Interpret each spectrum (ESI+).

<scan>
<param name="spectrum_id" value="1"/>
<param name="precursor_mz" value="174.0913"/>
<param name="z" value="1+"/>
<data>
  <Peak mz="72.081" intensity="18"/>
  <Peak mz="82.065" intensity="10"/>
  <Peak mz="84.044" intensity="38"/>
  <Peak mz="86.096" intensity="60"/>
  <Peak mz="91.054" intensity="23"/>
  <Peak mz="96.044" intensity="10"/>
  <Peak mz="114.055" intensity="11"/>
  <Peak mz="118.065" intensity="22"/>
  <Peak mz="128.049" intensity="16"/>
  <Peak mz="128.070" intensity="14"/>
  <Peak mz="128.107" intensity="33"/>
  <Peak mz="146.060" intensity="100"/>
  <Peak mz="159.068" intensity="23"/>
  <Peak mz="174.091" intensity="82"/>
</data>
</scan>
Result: Ion formula probably C11H12NO+. Estimated probability 0.54. Retention time: 8 s.
Annotated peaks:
  82.065: C5H8N+ loss of C6H4O
  84.044: C4H6NO+ loss of C7H6
  91.054: C7H7+ loss of C4H5NO
  96.044: C5H6NO+ loss of C6H6
  118.065: C8H8N+ loss of C3H4O
  128.049: C9H6N+ loss of C2H6O
  146.060: C9H8NO+ loss of C2H4
  159.068: C10H9NO+•
  174.091: C11H12NO+ precursor

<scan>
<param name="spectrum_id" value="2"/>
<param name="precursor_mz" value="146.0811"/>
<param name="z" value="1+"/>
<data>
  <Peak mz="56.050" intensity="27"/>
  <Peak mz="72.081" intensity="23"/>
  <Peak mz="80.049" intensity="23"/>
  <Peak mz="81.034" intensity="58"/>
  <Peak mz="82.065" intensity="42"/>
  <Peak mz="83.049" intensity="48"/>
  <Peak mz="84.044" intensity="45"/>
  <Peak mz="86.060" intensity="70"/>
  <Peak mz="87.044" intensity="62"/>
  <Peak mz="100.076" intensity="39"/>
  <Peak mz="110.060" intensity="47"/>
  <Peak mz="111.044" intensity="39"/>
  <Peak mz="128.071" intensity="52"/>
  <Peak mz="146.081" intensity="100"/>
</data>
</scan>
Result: The ion is C6H12NO3+. Estimated probability 1.00. Retention time: 32 s.
Annotated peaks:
  56.050: C3H6N+ loss of C3H6O3
  72.081: C4H10N+ loss of C2H2O3
  80.049: C5H6N+ loss of CH6O3
  81.034: C5H5O+ loss of CH7NO2
  82.065: C5H8N+ loss of CH2O2 + H2O
  83.049: C5H7O+ loss of CH5NO2
  84.044: C4H6NO+ loss of C2H6O2
  86.060: C4H8NO+ loss of C2H4O2
  87.044: C4H7O2+ loss of C2H5NO
  100.076: C5H10NO+ loss of CH2O2
  110.060: C6H8NO+ loss of 2 H2O
  111.044: C6H7O2+ loss of H2O + NH3
  128.071: C6H10NO2+ loss of H2O
  146.081: C6H12NO3+ precursor

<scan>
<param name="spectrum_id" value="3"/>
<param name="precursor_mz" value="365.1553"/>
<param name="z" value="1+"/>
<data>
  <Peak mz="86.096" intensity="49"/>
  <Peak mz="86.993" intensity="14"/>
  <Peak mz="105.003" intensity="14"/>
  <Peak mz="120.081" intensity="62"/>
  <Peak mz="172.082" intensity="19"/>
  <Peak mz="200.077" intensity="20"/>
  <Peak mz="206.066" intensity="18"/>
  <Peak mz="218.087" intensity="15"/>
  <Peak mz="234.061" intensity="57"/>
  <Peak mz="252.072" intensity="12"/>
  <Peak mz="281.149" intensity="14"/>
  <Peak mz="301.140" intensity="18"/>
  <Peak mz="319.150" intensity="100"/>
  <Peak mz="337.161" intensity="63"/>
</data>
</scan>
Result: Best formula C14H24N2O9 as [M+H]+; not identified further. Retention time: 38 s.
Annotated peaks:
  86.096: C5H12N+
  120.081: C8H10N+
  200.077: C5H14NO7+
  206.066: C7H12NO6+
  234.061: C8H12NO7+
  252.072: C8H14NO8+
  301.140: C13H21N2O6+ loss of CH2O2 + H2O
  319.150: C13H23N2O7+ loss of CH2O2
  337.161: C13H25N2O8+ loss of CO

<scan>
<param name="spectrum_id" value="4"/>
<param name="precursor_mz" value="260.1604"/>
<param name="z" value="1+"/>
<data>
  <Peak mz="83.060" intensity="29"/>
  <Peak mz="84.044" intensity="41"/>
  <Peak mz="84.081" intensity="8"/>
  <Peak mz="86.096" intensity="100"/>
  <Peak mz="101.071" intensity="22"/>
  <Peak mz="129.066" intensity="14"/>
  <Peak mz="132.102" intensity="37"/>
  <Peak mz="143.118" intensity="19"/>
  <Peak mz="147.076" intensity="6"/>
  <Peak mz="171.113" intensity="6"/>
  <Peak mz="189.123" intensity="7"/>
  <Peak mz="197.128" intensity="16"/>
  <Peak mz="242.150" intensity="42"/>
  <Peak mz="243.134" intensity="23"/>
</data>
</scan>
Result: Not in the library, but it fragments like gamma-Glutamylleucine (CC(C)CC(N=C(O)CCC(N)C(=O)O)C(=O)O) offset by -0.9840 = +HN -O. So [M+H]+ of C11H21N3O4. Treat the relationship as a lead only. Retention time: 69 s.
Annotated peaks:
  83.060: C4H7N2+
  84.044: C4H6NO+
  86.096: C5H12N+
  101.071: C4H9N2O+
  129.066: C5H9N2O2+
  132.102: C6H14NO2+
  197.128: C10H17N2O2+ loss of CH5NO2
  242.150: C11H20N3O3+ loss of H2O
  243.134: C11H19N2O4+ loss of NH3

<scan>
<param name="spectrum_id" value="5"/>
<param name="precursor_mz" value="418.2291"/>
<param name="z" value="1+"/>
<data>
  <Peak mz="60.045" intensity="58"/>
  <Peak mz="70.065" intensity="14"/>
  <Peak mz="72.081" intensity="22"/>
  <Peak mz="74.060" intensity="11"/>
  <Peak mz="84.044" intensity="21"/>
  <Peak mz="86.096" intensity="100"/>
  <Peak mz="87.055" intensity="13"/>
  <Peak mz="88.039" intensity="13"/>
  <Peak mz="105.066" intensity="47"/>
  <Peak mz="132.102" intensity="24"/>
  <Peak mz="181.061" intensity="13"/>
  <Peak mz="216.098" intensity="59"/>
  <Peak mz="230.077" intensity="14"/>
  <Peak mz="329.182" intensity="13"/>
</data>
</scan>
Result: Likely formula C17H31N5O7 ([M+H]+, ion C17H32N5O7+). Estimated probability 0.98. Retention time: 74 s.
Annotated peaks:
  60.045: C2H6NO+
  70.065: C4H8N+
  72.081: C4H10N+
  74.060: C3H8NO+
  84.044: C4H6NO+
  86.096: C5H12N+
  87.055: C3H7N2O+
  88.039: C3H6NO2+
  105.066: C3H9N2O2+
  132.102: C6H14NO2+
  181.061: C8H9N2O3+
  216.098: C8H14N3O4+
  230.077: C8H12N3O5+
  329.182: C14H25N4O5+ loss of C3H7NO2
Possible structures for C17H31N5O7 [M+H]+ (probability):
  CC(C)CC(NC(=O)C(CCC(N)=O)NC(=O)C(N)CO)C(=O)NC(C)C(=O)O (in silico) (15%)
  other (85%)

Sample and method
Organism: Mus musculus
Mass spectrometer: Q Exactive
Study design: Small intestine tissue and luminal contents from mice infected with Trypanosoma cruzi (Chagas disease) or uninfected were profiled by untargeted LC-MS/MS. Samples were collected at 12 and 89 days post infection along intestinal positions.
Treatment: Trypanosoma cruzi infection
Time: 12 days post infection
Method: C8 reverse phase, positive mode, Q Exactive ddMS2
Material: small intestine contents
Dataset: Mice GIMap Small-Intestine Positive
